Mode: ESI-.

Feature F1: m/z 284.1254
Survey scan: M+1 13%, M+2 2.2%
73.0405: 26 = C2H5N2O-
93.8894: 4
96.0088: 6 = C4H2NO2-
109.0167: 42 = C5H3NO2-•
111.0200: 6
111.0561: 6 = C5H7N2O-
114.0559: 7 = C5H8NO2-
130.0873: 30 = C6H12NO2-
137.0356: 15 = C6H5N2O2-
154.0140: 5 = C6H4NO4-
155.0461: 44 = C6H7N2O3-
166.0874: 18 = C9H12NO2-
169.0980: 7 = C8H13N2O2-
170.0575: 12 = C6H8N3O3-
210.0770: 100 = C10H12NO4- loss of C2H6N2O
211.0803: 6
236.9134: 4
267.0993: 14 = C12H15N2O5- loss of NH3
284.1251: 67 = C12H18N3O5- precursor
Assignment: Ion formula probably C12H18N3O5-. (p = 0.51). Elutes at 308 s. Energy setting: 30.

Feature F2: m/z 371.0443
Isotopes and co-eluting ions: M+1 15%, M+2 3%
61.9881: 3
67.9500: 1
79.9573: 3
96.9602: 4 = HO4S-
109.0294: 2 = C6H5O2-
123.0452: 18 = C7H7O2-
125.0244: 3 = C6H5O3-
128.0355: 2
135.0451: 6 = C8H7O2-
137.0242: 2 = C7H5O3-
151.0399: 6 = C8H7O3-
167.0349: 14 = C8H7O4-
177.0562: 2 = C10H9O3-
205.0874: 5 = C12H13O3-
247.0981: 12 = C14H15O4-
291.0874: 48 = C15H15O6- loss of SO3
292.0887: 2
371.0443: 100 = C15H15O9S- precursor
Assignment: Ion C15H15O9S-, likely [M-H]- of C15H16O9S; structure open. (p = 0.99). Elutes at 309 s. Energy setting: 30.

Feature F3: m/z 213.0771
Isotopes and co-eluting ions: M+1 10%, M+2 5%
59.0139: 17 = C2H3O2-
109.0658: 100 = C7H9O-
153.0556: 66 = C8H9O3- loss of C2H4O2
195.0653: 5 = C10H11O4- loss of H2O
213.0768: 65 = C10H13O5- precursor
Assignment: Ion formula C10H13O5-; adduct and structure open. (p = 1.00). Elutes at 310 s. Energy setting: 30.

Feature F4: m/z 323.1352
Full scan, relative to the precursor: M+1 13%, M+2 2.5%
59.0138: 36 = C2H3O2-
71.0139: 22 = C3H3O2-
85.0294: 4 = C4H5O2-
89.0244: 33 = C3H5O3-
101.0243: 19 = C4H5O3-
112.0762: 2
113.0242: 9 = C5H5O3-
119.0348: 18 = C4H7O4-
143.0350: 3 = C6H7O4-
218.1882: 2
263.7708: 2
323.1347: 100 = C13H23O9- precursor
Assignment: Ion formula C13H23O9-; adduct and structure open. (p = 1.00). Elutes at 311 s. Energy setting: 30.

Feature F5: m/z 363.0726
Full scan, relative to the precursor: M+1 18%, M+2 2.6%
57.0345: 6 = C3H5O-
59.0137: 6 = C2H3O2-
61.9883: 6
123.0092: 5
125.0242: 37 = C6H5O3-
135.0449: 5 = C8H7O2-
137.0242: 14 = C7H5O3-
139.0398: 10 = C7H7O3-
151.0399: 16 = C8H7O3-
167.0346: 4 = C8H7O4-
179.0347: 11 = C9H7O4-
181.0505: 5 = C9H9O4-
191.0362: 5
191.0714: 4 = C11H11O3-
217.0509: 7 = C12H9O4-
219.0300: 7 = C11H7O5-
223.0247: 8 = C10H7O6-
233.0824: 11 = C13H13O4-
275.0930: 11 = C15H15O5- loss of C2O4
277.0717: 6 = C14H13O6- loss of C3H2O3
301.0722: 5 = C16H13O6- loss of CH2O3
363.0725: 100 = C17H15O9- precursor
Assignment: Ion formula C17H15O9-; adduct and structure open. (p = 0.99). Elutes at 313 s. Energy setting: 30.

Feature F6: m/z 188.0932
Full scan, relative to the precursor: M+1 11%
99.9258: 5
100.0765: 6 = C5H10NO- loss of C3H4O3
100.9533: 5
116.0714: 20 = C5H10NO2- loss of C3H4O2
126.0922: 4 = C7H12NO- loss of CH2O3
141.8680: 5
144.1026: 27 = C7H14NO2- loss of CO2
144.9600: 5
159.8783: 4
188.0926: 100 = C8H14NO4- precursor
Assignment: Ion C8H14NO4-, likely [M-H]- of C8H15NO4; structure open. Class: Carboxylic acids and derivatives. (p = 0.99). Elutes at 324 s. Energy setting: 30.
Structure candidates for C8H15NO4 [M-H]-, most likely first: N-Lactoyl-valine (N-Lac-Val), CC(O)C(=O)NC(C(=O)O)C(C)C, p=30%; none of these, p=70%

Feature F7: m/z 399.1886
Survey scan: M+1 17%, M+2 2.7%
68.9453: 7
96.0089: 7 = C4H2NO2-
113.0354: 11 = C4H5N2O2-
114.0196: 7 = C4H4NO3-
114.0558: 21 = C5H8NO2-
130.0868: 10 = C6H12NO2-
131.0460: 9 = C4H7N2O3-
137.0243: 12 = C7H5O3-
153.0670: 15 = C7H9N2O2-
154.0140: 5 = C6H4NO4-
166.0272: 6
171.0413: 8 = C6H7N2O4-
183.1500: 9 = C10H19N2O-
216.9812: 9
227.1400: 73 = C11H19N2O3-
284.1617: 18 = C13H22N3O4-
319.0824: 7
320.1611: 5 = C16H22N3O4- loss of CH5NO3
364.1514: 53 = C17H22N3O6- loss of H2O + NH3
365.1557: 5
381.1773: 45 = C17H25N4O6- loss of H2O
399.1880: 100 = C17H27N4O7- precursor
Assignment: Ion C17H27N4O7-, likely [M-H]- of C17H28N4O7; structure open. Class: Polypeptides. (p = 1.00). Elutes at 329 s. Energy setting: 30.
Structure candidates for C17H28N4O7 [M-H]-, most likely first: CCC(C)C(NC(=O)C1CCCN1C(=O)CNC(=O)C(N)CC(=O)O)C(=O)O (in silico), p=6%; CC(C)CC(NC(=O)C1CCCN1C(=O)CNC(=O)C(N)CC(=O)O)C(=O)O (in silico), p=6%; none of these, p=88%

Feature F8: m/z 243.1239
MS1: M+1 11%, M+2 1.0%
57.0345: 4 = C3H5O-
58.0619: 2
59.0139: 45 = C2H3O2-
83.0498: 3 = C5H7O-
85.0294: 3 = C4H5O2-
85.0656: 4 = C5H9O-
87.0450: 25 = C4H7O2-
95.0499: 8 = C6H7O-
97.0660: 3 = C6H9O-
105.8614: 3
115.0762: 4 = C6H11O2-
129.1035: 3
130.0872: 18
136.1204: 3
165.0916: 3 = C10H13O2- loss of C2H6O3
183.1018: 4 = C10H15O3- loss of C2H4O2
199.1811: 22
243.1236: 100 = C12H19O5- precursor
Assignment: Ion formula C12H19O5-; adduct and structure open. May be an in-source fragment. (p = 0.98). Elutes at 329 s. Energy setting: 30.

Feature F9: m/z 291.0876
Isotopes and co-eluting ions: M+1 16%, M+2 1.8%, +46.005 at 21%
81.0344: 1
95.0500: 1
99.0451: 2 = C5H7O2-
109.0293: 5 = C6H5O2-
122.0368: 1
123.0451: 35 = C7H7O2-
125.0244: 6 = C6H5O3-
125.0607: 1
135.0451: 14 = C8H7O2-
137.0244: 5 = C7H5O3-
147.0451: 1
151.0400: 8 = C8H7O3-
163.0765: 1
167.0349: 22 = C8H7O4-
189.0554: 4 = C11H9O3-
205.0872: 7 = C12H13O3- loss of C3H2O3
207.0662: 1
223.0977: 1
229.0865: 1
247.0975: 16 = C14H15O4- loss of CO2
248.1007: 1
291.0874: 100 = C15H15O6- precursor
Assignment: Ion formula C15H15O6-; adduct and structure open. (p = 1.00). Elutes at 330 s. Energy setting: 30.

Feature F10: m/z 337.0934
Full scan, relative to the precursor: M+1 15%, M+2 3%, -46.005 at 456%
61.9880: 6
123.0450: 29 = C7H7O2-
125.0240: 14 = C6H5O3-
135.0448: 8 = C8H7O2-
137.0241: 9 = C7H5O3-
151.0397: 8 = C8H7O3-
167.0348: 18 = C8H7O4-
178.2105: 7
180.9962: 6
189.0514: 6
247.0976: 7 = C14H15O4- loss of C2H2O4
291.0874: 100 = C15H15O6- loss of CH2O2
Assignment: Ion formula C16H17O8-; adduct and structure open. (p = 1.00). Elutes at 331 s. Energy setting: 30.

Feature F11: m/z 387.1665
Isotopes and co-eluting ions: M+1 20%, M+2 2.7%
59.0139: 37 = C2H3O2-
61.9882: 1
71.0138: 7 = C3H3O2-
79.0318: 1
85.0294: 2 = C4H5O2-
87.0091: 1
89.0244: 11 = C3H5O3-
96.9694: 1
101.0242: 9 = C4H5O3-
113.0245: 5 = C5H5O3-
113.0309: 1
119.0346: 6 = C4H7O4-
137.0243: 1
163.1127: 22 = C11H15O-
179.0567: 1
207.1031: 2 = C12H15O3-
307.0823: 1
318.3618: 1
387.1661: 100 = C18H27O9- precursor
Assignment: Ion C18H27O9-, likely [M-H]- of C18H28O9; structure open. Class: Fatty Acyls. (p = 0.98). Elutes at 332 s. Energy setting: 30.
Structure candidates for C18H28O9 [M-H]-, most likely first: 12:4+3O fatty acyl hexoside, O=C(O)CC1CCC(=O)C1CC=CCCOC1OC(CO)C(O)C(O)C1O, p=30%; CC=CC(CC1C(=O)CCC1CC(=O)O)OC1OC(CO)C(O)C(O)C1O, p=7%; beta-Glucopyranosyl-11-hydroxyjasmonic acid, CC(C=CCC1C(=O)CCC1CC(=O)O)OC1OC(CO)C(O)C(O)C1O, p=5%; O=C(O)CC1CCC(=O)C1CC=CCCOC1C(CO)OC(O)C(O)C1O, p=4%; CCC=CCC1C(=O)CC(OC2OC(CO)C(O)C(O)C2O)C1CC(=O)O, p=4%; none of these, p=50%

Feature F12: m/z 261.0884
59.0138: 6 = C2H3O2-
70.0298: 13 = C3H4NO-
72.0456: 3
74.0247: 100 = C2H4NO2-
91.0552: 35 = C7H7-
98.0247: 20 = C4H4NO2-
114.0560: 54 = C5H8NO2-
116.0352: 95 = C4H6NO3-
126.0436: 3
128.0354: 12 = C5H6NO3-
132.0454: 32 = C8H6NO-
135.0450: 4
144.0455: 6 = C9H6NO-
146.0603: 4 = C9H8NO-
175.0883: 4 = C10H11N2O- loss of C3H2O3
181.0504: 4 = C9H9O4- loss of C4H4N2
201.0667: 18 = C11H9N2O2- loss of C2H4O2
219.0780: 6 = C11H11N2O3- loss of C2H2O
261.0888: 55 = C13H13N2O4- precursor
Assignment: Ion formula C13H13N2O4-; adduct and structure open. (p = 1.00). Elutes at 332 s. Energy setting: 30.

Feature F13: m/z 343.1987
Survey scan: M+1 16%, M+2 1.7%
96.0089: 4 = C4H2NO2-
98.0245: 5 = C4H4NO2-
109.0166: 3
113.0354: 5 = C4H5N2O2-
116.0715: 37 = C5H10NO2-
130.0625: 3 = C4H8N3O2-
130.0871: 33 = C6H12NO2-
131.0463: 4 = C4H7N2O3-
140.0714: 8 = C7H10NO2-
166.0875: 4 = C9H12NO2-
167.0825: 3 = C8H11N2O2-
185.1659: 17 = C10H21N2O-
209.0930: 5 = C10H13N2O3-
211.1451: 5 = C11H19N2O2-
226.1191: 3 = C10H16N3O3-
229.1560: 9 = C11H21N2O3-
243.1127: 3
265.1544: 3
285.2515: 3
309.1457: 27
326.1720: 26 = C15H24N3O5- loss of NH3
343.1985: 100 = C15H27N4O5- precursor
Assignment: Ion C15H27N4O5-, likely [M-H]- of C15H28N4O5; structure open. (p = 0.99). Elutes at 333 s. Energy setting: 30.

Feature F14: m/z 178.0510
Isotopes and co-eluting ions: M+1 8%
90.9977: 7
134.0610: 100 = C8H8NO- loss of CO2
134.9879: 23
135.0446: 7 = C8H7O2- loss of HNCO
155.1901: 5
178.0507: 57 = C9H8NO3- precursor
Assignment: Ion C9H8NO3-, likely [M-H]- of C9H9NO3; structure open. (p = 0.97). Elutes at 336 s. Energy setting: 30.

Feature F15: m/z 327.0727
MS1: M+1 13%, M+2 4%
59.0137: 10 = C2H3O2-
61.9883: 3
87.0087: 9 = C3H3O3-
103.0034: 12 = C3H3O4-
112.9878: 18 = C4HO4-
130.9982: 4 = C4H3O5-
135.0444: 5 = C8H7O2-
136.0527: 10
154.0974: 3
167.0368: 3
195.0661: 100 = C10H11O4-
204.8018: 3
291.0874: 14
327.0723: 17 = C14H15O9- precursor
Assignment: Ion C14H15O9-, likely [M-H]- of C14H16O9; structure open. (p = 0.99). Elutes at 336 s. Energy setting: 30.
Structure candidates for C14H16O9 [M-H]-, most likely first: COc1cc(CCC(=O)O)ccc1OC(=O)C(O)C(O)C(=O)O (in silico), p=6%; COc1cc(CCC(=O)OC(C(=O)O)C(O)C(=O)O)ccc1O (in silico), p=6%; none of these, p=88%

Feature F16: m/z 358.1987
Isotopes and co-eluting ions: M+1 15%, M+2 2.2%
101.0715: 4 = C4H9N2O-
112.0401: 3 = C5H6NO2-
116.0715: 40 = C5H10NO2-
127.0511: 4 = C5H7N2O2-
130.0871: 14 = C6H12NO2-
136.1135: 3 = C9H14N-
140.0716: 5 = C7H10NO2-
145.0618: 5 = C5H9N2O3-
146.0462: 3 = C5H8NO4-
166.0872: 8 = C9H12NO2-
180.1031: 29 = C10H14NO2-
183.1141: 6 = C9H15N2O2-
185.1656: 6 = C10H21N2O-
197.1288: 8 = C10H17N2O2-
223.1088: 9 = C11H15N2O3-
229.1557: 7 = C11H21N2O3-
241.1196: 8 = C11H17N2O4-
270.2195: 3 = C14H28N3O2- loss of C2O4
296.1980: 7 = C15H26N3O3- loss of CH2O3
313.0692: 4
340.1877: 22 = C16H26N3O5- loss of H2O
358.1983: 100 = C16H28N3O6- precursor
Assignment: Ion C16H28N3O6-, likely [M-H]- of C16H29N3O6; structure open. (p = 0.99). Elutes at 337 s. Energy setting: 30.
Structure candidates for C16H29N3O6 [M-H]-, most likely first: Glu-Leu-Val, CC(C)CC(NC(=O)C(N)CCC(=O)O)C(=O)NC(C(=O)O)C(C)C, p=19%; Glu-Ile-Val, CCC(C)C(NC(=O)C(N)CCC(=O)O)C(=O)NC(C(=O)O)C(C)C, p=10%; none of these, p=71%

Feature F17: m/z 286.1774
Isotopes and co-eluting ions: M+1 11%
59.0138: 3 = C2H3O2-
73.0405: 9 = C2H5N2O-
116.0715: 55 = C5H10NO2-
130.0871: 16 = C6H12NO2-
141.1043: 3
143.1168: 3
169.0980: 18 = C8H13N2O2-
180.8586: 3
185.1655: 28 = C10H21N2O-
207.0662: 4
223.0181: 2
224.9418: 3
242.1865: 15 = C12H24N3O2- loss of CO2
286.1769: 100 = C13H24N3O4- precursor
Assignment: Ion C13H24N3O4-, likely [M-H]- of C13H25N3O4; structure open. (p = 0.94). Elutes at 337 s. Energy setting: 30.
Structure candidates for C13H25N3O4 [M-H]-, most likely first: Gly-Val-Leu, CC(C)CC(NC(=O)C(NC(=O)CN)C(C)C)C(=O)O, p=5%; Gly-Val-Ile, CCC(C)C(NC(=O)C(NC(=O)CN)C(C)C)C(=O)O, p=5%; none of these, p=90%

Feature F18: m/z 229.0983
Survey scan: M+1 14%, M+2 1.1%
64.0752: 5
69.0655: 12
72.0092: 5 = C2H2NO2-
92.0505: 17 = C6H6N-
100.0402: 100 = C4H6NO2-
116.0504: 73 = C8H6N-
142.0662: 27 = C10H8N- loss of C3H5NO2
183.0937: 6
185.1083: 51 = C12H13N2- loss of CO2
229.0980: 78 = C13H13N2O2- precursor
Assignment: Level 2: Tetrahydroharman-3-carboxylic acid | C13H14N2O2 | [M-H]- | C1(C)NC(C(=O)O)Cc2c1[nH]c1ccccc21. Class: Harmala alkaloids. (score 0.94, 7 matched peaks). Elutes at 338 s. Energy setting: 30.

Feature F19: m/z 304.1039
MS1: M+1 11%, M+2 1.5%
59.0138: 9 = C2H3O2-
87.0087: 17 = C3H3O3-
94.0298: 13 = C5H4NO-
96.0454: 7 = C5H6NO-
96.9599: 33
109.0167: 19 = C5H3NO2-•
110.0245: 4
111.0086: 25 = C5H3O3-
123.0325: 31 = C6H5NO2-•
125.0242: 3
130.0870: 19 = C6H12NO2-
162.0928: 2
172.0977: 4
180.1029: 36 = C10H14NO2-
198.1136: 9 = C10H16NO3-
224.0927: 100 = C11H14NO4- loss of CH4O4
225.0954: 3
225.1138: 15
268.0826: 7 = C12H14NO6- loss of 2 H2O
286.0436: 4
286.0929: 6 = C12H16NO7- loss of H2O
304.1036: 29 = C12H18NO8- precursor
Assignment: Ion C12H18NO8-, likely [M-H]- of C12H19NO8; structure open. Class: Carboxylic acids and derivatives. (p = 0.97). Elutes at 339 s. Energy setting: 30.
Structure candidates for C12H19NO8 [M-H]-, most likely first: CC(C)CC(NC(=O)C(O)(CC(=O)O)CC(=O)O)C(=O)O (in silico), p=7%; CCC(C)C(NC(=O)C(O)(CC(=O)O)CC(=O)O)C(=O)O (in silico), p=5%; CC(C)CC(NC(=O)CC(O)(CC(=O)O)C(=O)O)C(=O)O (in silico), p=3%; none of these, p=85%

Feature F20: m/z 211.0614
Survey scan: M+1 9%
59.0138: 34 = C2H3O2-
59.0880: 4
61.9374: 4
124.0157: 5
135.0452: 22 = C8H7O2- loss of C2H4O3
137.0242: 7 = C7H5O3- loss of C3H6O2
140.0114: 22 = C6H4O4-•
149.0607: 11 = C9H9O2- loss of CH2O3
150.0318: 25 = C8H6O3-•
151.0401: 50 = C8H7O3- loss of C2H4O2
152.0112: 10
152.0478: 48 = C8H8O3-•
166.0273: 14 = C8H6O4-•
167.0346: 25 = C8H7O4- loss of C2H4O
167.0715: 15 = C9H11O3- loss of CO2
196.0377: 9
211.0612: 100 = C10H11O5- precursor
Assignment: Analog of 4Hydroxy3MEthoxyPhenylPropionic acid (COc1cc(CCC(=O)O)ccc1O); mass difference +15.9949, +O. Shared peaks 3, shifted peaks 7. So [M-H]- of C10H12O5. Treat the relationship as a lead only. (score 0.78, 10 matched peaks). Elutes at 343 s. Energy setting: 30.

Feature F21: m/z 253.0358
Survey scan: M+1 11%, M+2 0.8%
71.0139: 12 = C3H3O2-
93.0345: 20 = C6H5O-
103.9199: 3
115.0038: 9 = C4H3O4-
137.0242: 100 = C7H5O3-
138.0283: 3
205.8042: 2
216.2169: 2
Assignment: Ion C11H9O7-, likely [M-H]- of C11H10O7; structure open. Class: Benzene and substituted derivatives. (p = 1.00). Elutes at 349 s. Energy setting: 30.
Structure candidates for C11H10O7 [M-H]-, most likely first: 2-(4-hydroxybenzoyl)oxybutanedioic acid, O=C(O)CC(OC(=O)c1ccc(O)cc1)C(=O)O, p=10%; 2-(2-hydroxybenzoyl)oxybutanedioic acid, O=C(O)CC(OC(=O)c1ccccc1O)C(=O)O (in silico), p=5%; none of these, p=85%

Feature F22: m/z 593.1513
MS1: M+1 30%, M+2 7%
65.9087: 5
267.0995: 3
282.0559: 2
283.0611: 11
297.0773: 7 = C17H13O5-
311.0562: 33 = C17H11O6-
311.0890: 2
312.0608: 3
323.0558: 3 = C18H11O6-
325.0726: 5
341.0664: 5
353.0667: 36 = C19H13O7-
353.1091: 3
354.0697: 2
365.0661: 4 = C20H13O7-
383.0766: 22 = C20H15O8-
395.0761: 2 = C21H15O8-
413.0876: 2 = C21H17O9-
473.1099: 15 = C23H21O11-
474.1096: 2
503.1229: 5
593.1505: 100 = C27H29O15- precursor
Assignment: Formula C27H30O15, ion [M-H]-. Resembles Vicenin 2 (O=c1cc(-c2ccc(O)cc2)oc2c(C3OC(CO)C(O)C(O)C3O)c(O)c(C3OC(CO)C(O)C(O)C3O)c(O)c12) but not peak for peak; possibly an isomer. Ambiguous: 5,7-dihydroxy-3-(4-hydroxyphenyl)-6,8-bis[3,4,5-trihydroxy-6-(hydroxymethyl)oxan-2-yl]chromen-4-one (O=c1c(-c2ccc(O)cc2)coc2c(C3OC(CO)C(O)C(O)C3O)c(O)c(C3OC(CO)C(O)C(O)C3O)c(O)c12) fits too. Compound class: Phenylpropanoids and polyketides / Flavonoids. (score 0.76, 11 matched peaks). Elutes at 349 s. Energy setting: 30.

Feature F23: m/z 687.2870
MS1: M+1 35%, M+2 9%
59.0139: 5 = C2H3O2-
71.0139: 7 = C3H3O2-
73.0293: 2
85.0295: 1
89.0243: 7 = C3H5O3-
101.0245: 6 = C4H5O3-
113.0244: 3
119.0350: 4 = C4H7O4-
131.0349: 2
143.0347: 1
161.0456: 4 = C6H9O5-
179.0564: 2
218.2182: 1
221.0663: 5 = C8H13O7-
301.1823: 2
319.1920: 6 = C19H27O4-
427.7989: 1
481.2462: 2
635.1290: 1
643.2968: 100 = C31H47O14- loss of CO2
644.2999: 17
Assignment: Ion C32H47O16-, likely [M-H]- of C32H48O16; structure open. (p = 0.99). Elutes at 350 s. Energy setting: 30.
Structure candidates for C32H48O16 [M-H]-, most likely first: C=C1C2CCC3C4(C)CC(OC5OC(CO)C(O)C(O)C5OC5OC(CO)C(O)C(O)C5O)CC(C(=O)O)(C(=O)O)C4CCC3(C2)C1O (in silico), p=11%; none of these, p=89%

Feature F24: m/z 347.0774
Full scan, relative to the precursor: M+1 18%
95.0500: 6 = C6H7O-
109.0292: 9 = C6H5O2-
121.0292: 4 = C7H5O2-
123.0452: 10 = C7H7O2-
125.0241: 38 = C6H5O3-
135.0451: 8 = C8H7O2-
137.0604: 5 = C8H9O2-
149.0237: 4 = C8H5O3-
151.0398: 12 = C8H7O3-
163.0400: 6 = C9H7O3-
175.0407: 6 = C10H7O3-
181.0506: 4 = C9H9O4-
201.0555: 14 = C12H9O3-
217.0868: 17 = C13H13O3-
244.0737: 4 = C14H12O4-•
259.0974: 17 = C15H15O4- loss of C2O4
261.0751: 9
267.0656: 4 = C16H11O4- loss of CH4O4
285.0771: 5 = C16H13O5- loss of CH2O3
303.0875: 4 = C16H15O6- loss of CO2
329.0671: 4 = C17H13O7- loss of H2O
347.0771: 100 = C17H15O8- precursor
Assignment: Ion C17H15O8-, likely [M-H]- of C17H16O8; structure open. (p = 1.00). Elutes at 356 s. Energy setting: 30.
Structure candidates for C17H16O8 [M-H]-, most likely first: Dryopteric acid, O=C(O)CC1c2c(O)cc(O)cc2OC(c2ccc(O)c(O)c2)C1O, p=21%; O=C(O)CC1(c2ccc(O)c(O)c2)Oc2cc(O)cc(O)c2CC1O, p=10%; O=C(O)Cc1c(O)cc(O)c2c1OC(c1ccc(O)c(O)c1)C(O)C2, p=5%; none of these, p=64%

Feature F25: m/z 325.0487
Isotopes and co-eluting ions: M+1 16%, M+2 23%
109.0294: 10 = C6H5O2-
125.0242: 11 = C6H5O3-
137.0238: 5 = C7H5O3-
151.0405: 5 = C8H7O3-
165.0186: 3
179.0345: 4 = C9H7O4-
203.0712: 7 = C12H11O3-
205.0505: 8 = C11H9O4-
245.0808: 16
289.0715: 100 = C15H13O6- loss of HCl
290.0779: 5
325.0502: 3 = C15H14ClO6- precursor
Assignment: Ion C15H14ClO6-, likely [M+Cl]- of C15H14O6; structure open. Class: Flavonoids. (p = 1.00). Elutes at 357 s. Energy setting: 30.
Structure candidates for C15H14O6 [M+Cl]-, most likely first: epicatechin, Oc1cc(O)c2c(c1)OC(c1ccc(O)c(O)c1)C(O)C2, p=13%; Oc1cc(O)c(CC2OC2c2ccc(O)c(O)c2)c(O)c1, p=5%; none of these, p=82%

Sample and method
MS platform: Thermo Scientific Q Exactive Plus
MassIVE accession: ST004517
